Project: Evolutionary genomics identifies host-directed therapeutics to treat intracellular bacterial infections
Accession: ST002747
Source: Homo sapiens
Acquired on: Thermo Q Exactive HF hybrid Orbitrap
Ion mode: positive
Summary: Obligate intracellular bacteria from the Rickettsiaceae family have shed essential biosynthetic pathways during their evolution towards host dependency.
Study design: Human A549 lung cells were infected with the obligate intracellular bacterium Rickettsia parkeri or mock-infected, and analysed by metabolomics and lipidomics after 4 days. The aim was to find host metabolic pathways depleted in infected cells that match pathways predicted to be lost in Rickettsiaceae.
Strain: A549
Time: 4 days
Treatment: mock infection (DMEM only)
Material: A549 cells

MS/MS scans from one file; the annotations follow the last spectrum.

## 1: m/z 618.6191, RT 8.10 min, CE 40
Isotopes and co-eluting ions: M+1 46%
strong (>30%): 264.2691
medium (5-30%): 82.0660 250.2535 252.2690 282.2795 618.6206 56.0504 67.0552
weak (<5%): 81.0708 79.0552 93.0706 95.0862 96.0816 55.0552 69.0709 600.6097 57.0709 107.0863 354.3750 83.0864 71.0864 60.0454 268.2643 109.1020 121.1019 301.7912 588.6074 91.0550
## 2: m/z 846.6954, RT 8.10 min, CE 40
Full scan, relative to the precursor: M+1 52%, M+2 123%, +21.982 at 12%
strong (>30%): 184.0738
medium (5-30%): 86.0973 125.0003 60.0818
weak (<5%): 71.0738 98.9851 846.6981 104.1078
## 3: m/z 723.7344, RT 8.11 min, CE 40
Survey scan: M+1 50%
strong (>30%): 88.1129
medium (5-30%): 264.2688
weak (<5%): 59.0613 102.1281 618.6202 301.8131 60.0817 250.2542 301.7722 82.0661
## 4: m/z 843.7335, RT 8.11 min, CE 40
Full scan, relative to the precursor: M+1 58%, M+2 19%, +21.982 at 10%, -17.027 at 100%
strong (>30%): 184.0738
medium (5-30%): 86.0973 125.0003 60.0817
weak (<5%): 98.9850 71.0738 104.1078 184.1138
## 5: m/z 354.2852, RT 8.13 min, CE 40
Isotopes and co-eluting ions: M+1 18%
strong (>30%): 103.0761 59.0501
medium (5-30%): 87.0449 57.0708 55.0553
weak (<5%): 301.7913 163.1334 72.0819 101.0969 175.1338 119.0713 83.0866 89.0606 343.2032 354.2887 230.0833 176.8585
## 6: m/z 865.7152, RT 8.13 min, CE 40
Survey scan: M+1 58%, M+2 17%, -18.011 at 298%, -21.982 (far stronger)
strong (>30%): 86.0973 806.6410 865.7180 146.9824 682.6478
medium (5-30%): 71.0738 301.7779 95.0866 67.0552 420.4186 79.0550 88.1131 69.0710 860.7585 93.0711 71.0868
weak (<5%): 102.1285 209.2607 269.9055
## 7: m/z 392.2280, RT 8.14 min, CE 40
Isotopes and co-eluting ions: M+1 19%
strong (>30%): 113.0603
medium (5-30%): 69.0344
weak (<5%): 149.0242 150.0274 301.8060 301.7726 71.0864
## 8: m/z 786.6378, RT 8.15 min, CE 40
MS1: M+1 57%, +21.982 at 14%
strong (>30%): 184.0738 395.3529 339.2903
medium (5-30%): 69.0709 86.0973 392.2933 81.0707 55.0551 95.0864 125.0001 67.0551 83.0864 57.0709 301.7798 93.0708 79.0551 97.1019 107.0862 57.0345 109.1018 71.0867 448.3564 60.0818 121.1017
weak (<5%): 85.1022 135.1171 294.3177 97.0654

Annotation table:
1 (618.6191): ceramide; Cer 18:1;O2/23:0; C41H81NO3; [M+H-H2O]+. Double-bond positions are not determined.
Peak formulas, by exact mass: 56.0504 C3H6N+; 67.0552 C5H7+; 79.0552 C6H7+; 81.0708 C6H9+; 82.0660 C5H8N+; 93.0706 C7H9+; 95.0862 C7H11+; 96.0816 C6H10N+; 618.6206 precursor
2 (846.6954): Lipid: PC 40:0 (C48H96NO8P, [M+H]+). Only the total of carbons and double bonds is known.
Peak formulas, by exact mass: 60.0818 C3H10N+; 86.0973 C5H12N+; 125.0003 C2H6O4P+; 184.0738 C5H15NO4P+; 846.6981 precursor
3 (723.7344): Ion C46H95N2O3+; neutral C46H94N2O3, RDBE 1; structure open.
Peak formulas, by exact mass: 59.0613 C2H7N2+; 88.1129 C5H14N+
4 (843.7335): Lipid: SM 44:1;O2 (C49H99N2O6P, [M+H]+). Sum composition; the individual chains are not resolved.
Peak formulas, by exact mass: 60.0817 C3H10N+; 86.0973 C5H12N+; 125.0003 C2H6O4P+; 184.0738 C5H15NO4P+
5 (354.2852): C17H40NO6+; most likely C17H36O6 as [M+NH4]+. No structure assigned. Likely class: Organooxygen compounds.
Peak formulas, by exact mass: 55.0553 C4H7+; 57.0708 C4H9+; 59.0501 C3H7O+; 87.0449 C4H7O2+; 103.0761 C5H11O2+; 354.2887 precursor
Chance of each structure for C17H36O6 [M+NH4]+: 38% CCCCOCCOCCOCOCCOCCOCCCC; 62% not listed
6 (865.7152): Lipid SM 44:1;O2 (C49H99N2O6P, [M+Na]+); chains and positions are not fixed. This ion alone may not settle the call.
Peak formulas, by exact mass: 67.0552 C5H7+; 69.0710 C5H9+; 71.0868 C5H11+; 79.0550 C6H7+; 86.0973 C5H12N+; 88.1131 C5H14N+; 93.0711 C7H9+; 95.0866 C7H11+; 102.1285 C6H16N+; 146.9824 C2H5NaO4P+; 865.7180 precursor
7 (392.2280): Ion formula C18H34NO8+; adduct and structure open.
Peak formulas, by exact mass: 69.0344 C4H5O+; 113.0603 C6H9O2+
8 (786.6378): Ion formula C45H89NO7P+; adduct and structure open. Likely class: Glycerophospholipids.
Peak formulas, by exact mass: 55.0551 C4H7+; 57.0345 C3H5O+; 57.0709 C4H9+; 60.0818 C3H10N+; 67.0551 C5H7+; 69.0709 C5H9+; 71.0867 C5H11+; 79.0551 C6H7+; 81.0707 C6H9+; 83.0864 C6H11+; 85.1022 C6H13+; 86.0973 C5H12N+; 93.0708 C7H9+; 95.0864 C7H11+; 97.0654 C6H9O+; 97.1019 C7H13+; 107.0862 C8H11+; 109.1018 C8H13+; 121.1017 C9H13+; 125.0001 C2H6O4P+; 135.1171 C10H15+; 184.0738 C5H15NO4P+; 294.3177 C20H40N+
